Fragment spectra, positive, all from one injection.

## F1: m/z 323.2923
peak(95.0849, 395) [C7H11+]
peak(97.1005, 183) [C7H13+]
peak(109.1005, 545) [C8H13+]
peak(111.1162, 194) [C8H15+]
peak(113.0591, 339) [C6H9O2+]
peak(123.1162, 495) [C9H15+]
peak(127.0749, 158) [C7H11O2+]
peak(137.0955, 172) [C9H13O+]
peak(137.1319, 375) [C10H17+]
peak(151.1475, 386) [C11H19+]
peak(155.1060, 236) [C9H15O2+]
peak(165.1631, 172) [C12H21+]
peak(305.2822, 315) [C21H37O+]
peak(323.2917, 999) [C21H39O2+ (precursor)]
C21H39O2+; most likely C21H38O2 as [M+H]+. No structure assigned. Confidence 0.81. Retention time: 29.5 min.
Possible structures for C21H38O2 [M+H]+ (probability): 0.16 3-Hexadecyl-5-methylfuran-2(5H)-one, CCCCCCCCCCCCCCCCC1=CC(C)OC1=O; 0.84 not listed

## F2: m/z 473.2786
peak(263.0453, 13)
peak(305.0926, 93) [C16H18O4P+]
peak(307.1079, 16)
peak(319.1080, 36)
peak(361.1550, 557) [C20H26O4P+]
peak(363.1703, 40)
peak(375.1704, 25)
peak(417.2171, 999) [C24H34O4P+]
peak(473.2792, 105) [C28H42O4P+ (precursor)]
C28H42O4P+; most likely C28H41O4P as [M+H]+. No structure assigned. Class: Organic phosphoric acids and derivatives. Confidence 0.92. Retention time: 29.5 min.
Possible structures for C28H41O4P [M+H]+ (probability): 0.49 CC(C)(C)c1cc2c(c(C(C)(C)C)c1)OP(=O)(O)Oc1c-2cc(C(C)(C)C)cc1C(C)(C)C; 0.03 CCCc1cc2c(c(C(C)(C)C)c1)OP(=O)(O)Oc1c(cc(CCC)cc1C(C)(C)C)CC2; 0.48 not listed

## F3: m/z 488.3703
peak(135.0798, 265) [C9H11O+]
peak(149.0954, 227) [C10H13O+]
peak(149.1318, 138) [C11H17+]
peak(163.0747, 114) [C10H11O2+]
peak(163.1474, 184) [C12H19+]
peak(177.0901, 188) [C11H13O2+]
peak(187.1473, 181) [C14H19+]
peak(191.1422, 229) [C13H19O+]
peak(195.1371, 125) [C12H19O2+]
peak(205.1578, 600) [C14H21O+]
peak(209.1527, 169) [C13H21O2+]
peak(215.1421, 148) [C15H19O+]
peak(233.1525, 999) [C15H21O2+]
peak(251.1630, 526) [C15H23O3+]
The ion is C30H50NO4+. Confidence 0.99. Retention time: 30.1 min.

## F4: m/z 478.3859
peak(95.0850, 541) [C7H11+]
peak(99.0432, 483) [C5H7O2+]
peak(102.1273, 944) [C6H16N+]
peak(109.1008, 604) [C8H13+]
peak(123.1166, 567) [C9H15+]
peak(167.9933, 679)
peak(211.9694, 369)
peak(237.0120, 344)
peak(272.2954, 356)
peak(283.2614, 999) [C18H35O2+]
peak(311.2932, 536) [C20H39O2+]
peak(384.6833, 330)
peak(397.7655, 427)
peak(460.4123, 620)
The ion is C29H52NO4+. Confidence 0.91. Retention time: 30.4 min.

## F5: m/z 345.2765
peak(121.0278, 27) [C7H5O2+]
peak(135.0799, 19)
peak(149.0591, 42) [C9H9O2+]
peak(165.1631, 12)
peak(173.0954, 96) [C12H13O+]
peak(175.1110, 14)
peak(177.0903, 28) [C11H13O2+]
peak(187.1111, 21)
peak(191.1060, 13)
peak(201.1266, 545) [C14H17O+]
peak(219.1372, 55) [C14H19O2+]
peak(243.1735, 40) [C17H23O+]
peak(289.0975, 82)
peak(345.2773, 999) [C23H37O2+ (precursor)]
The ion is C23H37O2+. Confidence 0.97. Retention time: 30.5 min.

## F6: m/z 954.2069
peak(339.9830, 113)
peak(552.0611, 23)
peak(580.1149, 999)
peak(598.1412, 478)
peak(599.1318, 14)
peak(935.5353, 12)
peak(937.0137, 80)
No confident match or formula. Retention time: 30.7 min.

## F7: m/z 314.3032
peak(95.0850, 7)
peak(283.2619, 636) [C18H35O2+]
peak(296.3292, 14)
peak(314.3043, 999) [C19H40NO2+ (precursor)]
The ion is C19H40NO2+. Confidence 1.00. Retention time: 30.9 min.

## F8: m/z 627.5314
peak(91.0533, 150) [C7H7+]
peak(93.0690, 192) [C7H9+]
peak(95.0848, 395) [C7H11+]
peak(105.0691, 166) [C8H9+]
peak(107.0848, 140) [C8H11+]
peak(109.1005, 222) [C8H13+]
peak(119.0849, 263) [C9H11+]
peak(121.1005, 166) [C9H13+]
peak(123.1161, 125) [C9H15+]
peak(133.1006, 211) [C10H13+]
peak(203.1783, 191) [C15H23+]
peak(339.2867, 146) [C21H39O3+]
peak(341.3031, 999) [C21H41O3+]
peak(627.5314, 438) [C41H71O4+ (precursor)]
C41H71O4+; most likely C41H72O5 as [M+H-H2O]+. No structure assigned. Class: Glycerolipids. Confidence 0.94. Retention time: 30.9 min.

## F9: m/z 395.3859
peak(95.0849, 409) [C7H11+]
peak(97.1005, 546) [C7H13+]
peak(109.1006, 999) [C8H13+]
peak(111.1163, 656) [C8H15+]
peak(123.1163, 726) [C9H15+]
peak(125.1319, 262) [C9H17+]
peak(127.1113, 172) [C8H15O+]
peak(137.1320, 527) [C10H17+]
peak(149.1319, 235) [C11H17+]
peak(151.1475, 719) [C11H19+]
peak(165.1629, 239) [C12H21+]
peak(191.1787, 263) [C14H23+]
peak(193.1942, 133) [C14H25+]
peak(395.3871, 139) [C26H51O2+ (precursor)]
C26H51O2+; most likely C26H50O2 as [M+H]+. No structure assigned. Confidence 0.81. Retention time: 30.9 min.

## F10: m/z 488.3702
peak(135.0798, 236) [C9H11O+]
peak(149.0954, 243) [C10H13O+]
peak(149.1318, 138) [C11H17+]
peak(163.1472, 197) [C12H19+]
peak(165.1629, 117) [C12H21+]
peak(177.0903, 185) [C11H13O2+]
peak(187.1473, 157) [C14H19+]
peak(191.1420, 243) [C13H19O+]
peak(195.1371, 118) [C12H19O2+]
peak(205.1578, 599) [C14H21O+]
peak(209.1525, 203) [C13H21O2+]
peak(215.1418, 148) [C15H19O+]
peak(233.1524, 999) [C15H21O2+]
peak(251.1630, 434) [C15H23O3+]
The ion is C30H50NO4+. Confidence 0.99. Retention time: 31.1 min.

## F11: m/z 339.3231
peak(95.0848, 999) [C7H11+]
peak(97.1005, 631) [C7H13+]
peak(99.0799, 124) [C6H11O+]
peak(109.1006, 850) [C8H13+]
peak(111.1162, 366) [C8H15+]
peak(121.1004, 350) [C9H13+]
peak(123.1162, 513) [C9H15+]
peak(135.1162, 318) [C10H15+]
peak(137.1317, 250) [C10H17+]
peak(149.1318, 307) [C11H17+]
peak(151.1476, 125) [C11H19+]
peak(163.1474, 169) [C12H19+]
peak(227.1060, 226)
peak(283.1673, 398)
C22H43O2+; most likely C22H42O2 as [M+H]+. No structure assigned. Confidence 0.92. Retention time: 31.2 min.

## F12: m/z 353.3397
peak(95.0848, 98) [C7H11+]
peak(97.1004, 112) [C7H13+]
peak(109.1005, 223) [C8H13+]
peak(111.1162, 123) [C8H15+]
peak(121.1006, 57) [C9H13+]
peak(123.1163, 159) [C9H15+]
peak(125.0953, 81) [C8H13O+]
peak(137.1318, 80) [C10H17+]
peak(149.1318, 163) [C11H17+]
peak(151.1474, 113) [C11H19+]
peak(163.1473, 49) [C12H19+]
peak(191.1788, 92) [C14H23+]
peak(335.3294, 69) [C23H43O+]
peak(353.3391, 999) [C23H45O2+ (precursor)]
C23H45O2+; most likely C23H44O2 as [M+H]+. No structure assigned. Confidence 0.91. Retention time: 31.9 min.

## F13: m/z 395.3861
peak(95.0848, 444) [C7H11+]
peak(97.1005, 554) [C7H13+]
peak(109.1006, 999) [C8H13+]
peak(111.1162, 583) [C8H15+]
peak(123.1163, 740) [C9H15+]
peak(125.1318, 206) [C9H17+]
peak(127.1111, 176) [C8H15O+]
peak(135.1165, 111) [C10H15+]
peak(137.1319, 488) [C10H17+]
peak(149.1319, 226) [C11H17+]
peak(151.1474, 618) [C11H19+]
peak(165.1630, 250) [C12H21+]
peak(191.1785, 229) [C14H23+]
peak(193.1943, 100) [C14H25+]
C26H51O2+; most likely C26H50O2 as [M+H]+. No structure assigned. Confidence 0.81. Retention time: 32.0 min.

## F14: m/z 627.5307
peak(91.0534, 594) [C7H7+]
peak(93.0693, 449) [C7H9+]
peak(95.0847, 874) [C7H11+]
peak(97.1002, 178) [C7H13+]
peak(105.0692, 447) [C8H9+]
peak(107.0849, 199) [C8H11+]
peak(109.1004, 407) [C8H13+]
peak(119.0847, 574) [C9H11+]
peak(121.1006, 325) [C9H13+]
peak(123.1164, 274) [C9H15+]
peak(131.0847, 218) [C10H11+]
peak(133.1007, 388) [C10H13+]
peak(203.1782, 248) [C15H23+]
peak(341.3031, 999) [C21H41O3+]
C41H71O4+; most likely C41H72O5 as [M+H-H2O]+. No structure assigned. Class: Glycerolipids. Confidence 0.94. Retention time: 32.1 min.

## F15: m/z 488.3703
peak(135.0799, 129) [C9H11O+]
peak(149.0954, 140) [C10H13O+]
peak(149.1318, 81) [C11H17+]
peak(163.1473, 129) [C12H19+]
peak(177.0902, 98) [C11H13O2+]
peak(187.1473, 95) [C14H19+]
peak(191.1421, 161) [C13H19O+]
peak(195.1369, 88) [C12H19O2+]
peak(205.1579, 464) [C14H21O+]
peak(209.1526, 217) [C13H21O2+]
peak(215.1423, 113) [C15H19O+]
peak(233.1525, 999) [C15H21O2+]
peak(251.1631, 859) [C15H23O3+]
peak(345.2043, 155) [C21H29O4+]
The ion is C30H50NO4+. Confidence 0.99. Retention time: 32.1 min.

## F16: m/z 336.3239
peak(95.0848, 106) [C7H11+]
peak(97.1003, 94) [C7H13+]
peak(109.1005, 99) [C8H13+]
peak(111.1160, 57) [C8H15+]
peak(114.0906, 52) [C6H12NO+]
peak(123.1164, 82) [C9H15+]
peak(128.1061, 55) [C7H14NO+]
peak(135.1160, 68) [C10H15+]
peak(137.1318, 59) [C10H17+]
peak(142.1219, 59) [C8H16NO+]
peak(149.1316, 62) [C11H17+]
peak(301.2873, 322) [C22H37+]
peak(319.2977, 640) [C22H39O+]
peak(336.3246, 999) [C22H42NO+ (precursor)]
The ion is C22H42NO+. Confidence 0.98. Retention time: 33.1 min.

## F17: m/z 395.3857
peak(95.0848, 460) [C7H11+]
peak(97.1004, 635) [C7H13+]
peak(109.1005, 989) [C8H13+]
peak(111.1162, 705) [C8H15+]
peak(123.1162, 890) [C9H15+]
peak(125.1318, 256) [C9H17+]
peak(127.1111, 250) [C8H15O+]
peak(137.1318, 600) [C10H17+]
peak(149.1319, 236) [C11H17+]
peak(151.1474, 999) [C11H19+]
peak(165.1630, 296) [C12H21+]
peak(177.1630, 188) [C13H21+]
peak(191.1785, 335) [C14H23+]
peak(395.3824, 352) [C26H51O2+ (precursor)]
C26H51O2+; most likely C26H50O2 as [M+H]+. No structure assigned. Confidence 0.81. Retention time: 33.1 min.

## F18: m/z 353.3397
peak(95.0848, 165) [C7H11+]
peak(97.1005, 233) [C7H13+]
peak(109.1006, 458) [C8H13+]
peak(111.1163, 241) [C8H15+]
peak(121.1005, 125) [C9H13+]
peak(123.1163, 283) [C9H15+]
peak(125.0956, 201) [C8H13O+]
peak(125.1321, 101) [C9H17+]
peak(137.1318, 152) [C10H17+]
peak(149.1318, 355) [C11H17+]
peak(151.1475, 229) [C11H19+]
peak(191.1785, 159) [C14H23+]
peak(335.3304, 127) [C23H43O+]
peak(353.3376, 999) [C23H45O2+ (precursor)]
C23H45O2+; most likely C23H44O2 as [M+H]+. No structure assigned. Confidence 0.91. Retention time: 33.2 min.

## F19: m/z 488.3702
peak(109.1005, 107) [C8H13+]
peak(135.0798, 165) [C9H11O+]
peak(163.1476, 152) [C12H19+]
peak(165.1630, 163) [C12H21+]
peak(191.1421, 193) [C13H19O+]
peak(195.1372, 200) [C12H19O2+]
peak(205.1577, 480) [C14H21O+]
peak(209.1526, 586) [C13H21O2+]
peak(215.1419, 154) [C15H19O+]
peak(233.1524, 988) [C15H21O2+]
peak(251.1631, 999) [C15H23O3+]
peak(345.2036, 294) [C21H29O4+]
peak(376.2027, 206)
peak(432.2691, 121)
The ion is C30H50NO4+. Confidence 0.99. Retention time: 33.2 min.

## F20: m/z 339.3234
peak(95.0848, 999) [C7H11+]
peak(97.1004, 610) [C7H13+]
peak(109.1006, 922) [C8H13+]
peak(111.1161, 436) [C8H15+]
peak(121.1005, 395) [C9H13+]
peak(123.1162, 633) [C9H15+]
peak(135.1165, 489) [C10H15+]
peak(137.1317, 371) [C10H17+]
peak(149.1315, 292) [C11H17+]
peak(151.1474, 243) [C11H19+]
peak(163.1475, 209) [C12H19+]
peak(256.2618, 224)
peak(303.3028, 373) [C22H39+]
peak(321.3134, 524) [C22H41O+]
Tentative: FA 22:1 (C22H42O2, [M+H]+). (fatty acid). Retention time: 33.3 min.

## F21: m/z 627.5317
peak(91.0536, 168) [C7H7+]
peak(93.0691, 129) [C7H9+]
peak(95.0848, 371) [C7H11+]
peak(105.0691, 168) [C8H9+]
peak(107.0848, 98) [C8H11+]
peak(109.1007, 209) [C8H13+]
peak(119.0848, 188) [C9H11+]
peak(121.1006, 105) [C9H13+]
peak(133.1008, 139) [C10H13+]
peak(203.1785, 218) [C15H23+]
peak(339.2865, 139) [C21H39O3+]
peak(341.3036, 999) [C21H41O3+]
peak(555.4593, 123)
peak(627.5292, 499) [C41H71O4+ (precursor)]
C41H71O4+; most likely C41H72O5 as [M+H-H2O]+. No structure assigned. Class: Glycerolipids. Confidence 0.94. Retention time: 33.4 min.

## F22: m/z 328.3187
peak(270.3154, 8)
peak(280.2981, 13) [C19H38N+]
peak(298.3089, 267) [C19H40NO+]
peak(310.3093, 25) [C20H40NO+]
peak(311.2923, 9)
peak(328.3195, 999) [C20H42NO2+ (precursor)]
C20H42NO2+; most likely C20H41NO2 as [M+H]+. No structure assigned. Confidence 0.90. Retention time: 33.8 min.
Possible structures for C20H41NO2 [M+H]+ (probability): 0.42 NAE 18:0, CCCCCCCCCCCCCCCCCC(=O)NCCO; 0.03 N,N-Dimethylsphingosine, CCCCCCCCCCCCCC=CC(O)C(CO)N(C)C; 0.55 not listed

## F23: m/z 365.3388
peak(95.0848, 548) [C7H11+]
peak(97.1005, 318) [C7H13+]
peak(109.1006, 999) [C8H13+]
peak(111.1162, 325) [C8H15+]
peak(113.0591, 862) [C6H9O2+]
peak(123.0800, 272) [C8H11O+]
peak(123.1162, 919) [C9H15+]
peak(137.0955, 345) [C9H13O+]
peak(137.1318, 750) [C10H17+]
peak(151.1474, 618) [C11H19+]
peak(155.1061, 522) [C9H15O2+]
peak(165.1625, 289) [C12H21+]
peak(347.3286, 308) [C24H43O+]
peak(365.3414, 843) [C24H45O2+ (precursor)]
The ion is C24H45O2+. Confidence 0.96. Retention time: 33.9 min.

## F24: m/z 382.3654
peak(95.0849, 74) [C7H11+]
peak(97.1004, 34)
peak(109.1007, 51) [C8H13+]
peak(111.1158, 25)
peak(116.0699, 53) [C5H10NO2+]
peak(123.1160, 37)
peak(282.3140, 119) [C19H40N+]
peak(284.2934, 25)
peak(312.3251, 31)
peak(322.3448, 139) [C22H44N+]
peak(323.3291, 447) [C22H43O+]
peak(336.3607, 97) [C23H46N+]
peak(354.3712, 999) [C23H48NO+]
peak(364.3233, 50)
C24H48NO2+; most likely C24H47NO2 as [M+H]+. No structure assigned. Confidence 0.76. Retention time: 34.2 min.

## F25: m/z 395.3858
peak(95.0849, 414) [C7H11+]
peak(97.1005, 569) [C7H13+]
peak(109.1006, 999) [C8H13+]
peak(111.1163, 633) [C8H15+]
peak(123.1163, 721) [C9H15+]
peak(125.1317, 214) [C9H17+]
peak(137.1318, 380) [C10H17+]
peak(149.1317, 330) [C11H17+]
peak(151.1474, 607) [C11H19+]
peak(165.1631, 258) [C12H21+]
peak(177.1630, 140) [C13H21+]
peak(191.1787, 326) [C14H23+]
peak(377.3767, 220) [C26H49O+]
peak(395.3869, 394) [C26H51O2+ (precursor)]
C26H51O2+; most likely C26H50O2 as [M+H]+. No structure assigned. Confidence 0.81. Retention time: 34.3 min.

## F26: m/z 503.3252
peak(109.1007, 39)
peak(151.1112, 73) [C10H15O+]
peak(233.1532, 44)
peak(235.0512, 79) [C12H12O3P+]
peak(291.1129, 621) [C16H20O3P+]
peak(329.1647, 103)
peak(335.1388, 47) [C18H24O4P+]
peak(347.1753, 999) [C20H28O3P+]
peak(348.3612, 41)
peak(385.2274, 180)
peak(391.2013, 498) [C22H32O4P+]
peak(403.2366, 97) [C24H36O3P+]
peak(441.2892, 163)
peak(447.2648, 73) [C26H40O4P+]
C30H48O4P+; most likely C30H47O4P as [M+H]+. No structure assigned. Class: Benzene and substituted derivatives. Confidence 0.93. Retention time: 34.3 min.
Possible structures for C30H47O4P [M+H]+ (probability): 0.42 bis(2,4-ditert-butylphenyl) 2-hydroxyethyl phosphite, CC(C)(C)c1ccc(OP(OCCO)Oc2ccc(C(C)(C)C)cc2C(C)(C)C)c(C(C)(C)C)c1; 0.58 not listed

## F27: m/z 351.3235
peak(95.0848, 574) [C7H11+]
peak(97.1005, 337) [C7H13+]
peak(109.1005, 723) [C8H13+]
peak(111.1162, 298) [C8H15+]
peak(113.0591, 405) [C6H9O2+]
peak(123.1162, 779) [C9H15+]
peak(137.1319, 999) [C10H17+]
peak(141.0904, 274) [C8H13O2+]
peak(151.1474, 420) [C11H19+]
peak(165.1631, 289) [C12H21+]
peak(179.1787, 285) [C13H23+]
peak(183.1372, 959) [C11H19O2+]
peak(333.3137, 621) [C23H41O+]
peak(351.3220, 653) [C23H43O2+ (precursor)]
The ion is C23H43O2+. Confidence 0.98. Retention time: 34.7 min.

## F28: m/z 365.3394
peak(95.0848, 469) [C7H11+]
peak(97.1004, 342) [C7H13+]
peak(109.1006, 788) [C8H13+]
peak(113.0590, 999) [C6H9O2+]
peak(123.0799, 323) [C8H11O+]
peak(123.1162, 912) [C9H15+]
peak(127.0747, 293) [C7H11O2+]
peak(137.0954, 398) [C9H13O+]
peak(137.1319, 732) [C10H17+]
peak(151.1474, 637) [C11H19+]
peak(155.1060, 396) [C9H15O2+]
peak(165.1630, 328) [C12H21+]
peak(347.3291, 335) [C24H43O+]
peak(365.3392, 772) [C24H45O2+ (precursor)]
The ion is C24H45O2+. Confidence 0.96. Retention time: 35.0 min.

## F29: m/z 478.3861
peak(95.0848, 33)
peak(102.1273, 66) [C6H16N+]
peak(109.1001, 64) [C8H13+]
peak(111.1159, 27)
peak(119.0153, 48)
peak(120.9949, 31)
peak(123.0800, 21)
peak(123.1164, 54) [C9H15+]
peak(151.1478, 28)
peak(179.1056, 160) [C11H15O2+]
peak(282.3136, 31)
peak(300.3245, 999) [C19H42NO+]
peak(460.4132, 48)
peak(478.3822, 54) [C29H52NO4+ (precursor)]
Tentative composition C29H52NO4+. Confidence 0.68. Retention time: 35.1 min.

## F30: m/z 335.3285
peak(95.0847, 46) [C7H11+]
peak(97.0639, 39) [C6H9O+]
peak(97.1006, 50) [C7H13+]
peak(109.1006, 99) [C8H13+]
peak(111.1161, 57) [C8H15+]
peak(121.1006, 35) [C9H13+]
peak(123.1163, 108) [C9H15+]
peak(125.0956, 53) [C8H13O+]
peak(137.1318, 52) [C10H17+]
peak(149.1318, 44) [C11H17+]
peak(167.1422, 98) [C11H19O+]
peak(191.1783, 70) [C14H23+]
peak(317.3190, 74) [C23H41+]
peak(335.3307, 999) [C23H43O+ (precursor)]
The ion is C23H43O+. Confidence 1.00. Retention time: 35.2 min.

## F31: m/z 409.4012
peak(95.0849, 536) [C7H11+]
peak(97.1005, 521) [C7H13+]
peak(109.1006, 947) [C8H13+]
peak(111.1162, 660) [C8H15+]
peak(123.1163, 999) [C9H15+]
peak(125.1318, 279) [C9H17+]
peak(127.1113, 130) [C8H15O+]
peak(137.1318, 506) [C10H17+]
peak(149.1319, 177) [C11H17+]
peak(151.1475, 523) [C11H19+]
peak(163.1478, 130) [C12H19+]
peak(165.1633, 260) [C12H21+]
peak(353.2464, 271)
peak(364.3542, 124)
C27H53O2+; most likely C27H52O2 as [M+H]+. No structure assigned. Confidence 0.94. Retention time: 35.3 min.

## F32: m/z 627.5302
peak(91.0533, 99) [C7H7+]
peak(93.0690, 71) [C7H9+]
peak(95.0848, 191) [C7H11+]
peak(97.1006, 90) [C7H13+]
peak(109.1005, 127) [C8H13+]
peak(119.0848, 128) [C9H11+]
peak(121.1004, 117) [C9H13+]
peak(133.1005, 115) [C10H13+]
peak(203.1787, 168) [C15H23+]
peak(267.2659, 71) [C18H35O+]
peak(339.2870, 104) [C21H39O3+]
peak(341.3031, 999) [C21H41O3+]
peak(395.3142, 102) [C24H43O4+]
peak(627.5313, 949) [C41H71O4+ (precursor)]
C41H71O4+; most likely C41H72O5 as [M+H-H2O]+. No structure assigned. Class: Glycerolipids. Confidence 0.95. Retention time: 35.5 min.

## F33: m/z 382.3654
peak(95.0847, 70) [C7H11+]
peak(97.1005, 34)
peak(109.1006, 58) [C8H13+]
peak(123.1162, 40)
peak(282.3141, 142) [C19H40N+]
peak(284.2936, 25)
peak(312.3235, 51) [C20H42NO+]
peak(322.3448, 104) [C22H44N+]
peak(323.3291, 999) [C22H43O+]
peak(336.3597, 40) [C23H46N+]
peak(340.3539, 31)
peak(352.3550, 44) [C23H46NO+]
peak(354.3715, 215) [C23H48NO+]
peak(364.3533, 75)
C24H48NO2+; most likely C24H47NO2 as [M+H]+. No structure assigned. Confidence 0.70. Retention time: 35.5 min.

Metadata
Source: Homo sapiens
Instrument: LTQ Orbitrap Velos
Preparation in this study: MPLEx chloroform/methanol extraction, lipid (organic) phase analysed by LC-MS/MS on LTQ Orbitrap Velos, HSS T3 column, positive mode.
This injection: treatment: icMERS-CoV infection; time: 12 h; extract: MPLEx chloroform phase (lipids); method: lipidomics, positive mode, HSS T3 column, LTQ Orbitrap Velos; material: primary human microvascular endothelial cells
Dataset: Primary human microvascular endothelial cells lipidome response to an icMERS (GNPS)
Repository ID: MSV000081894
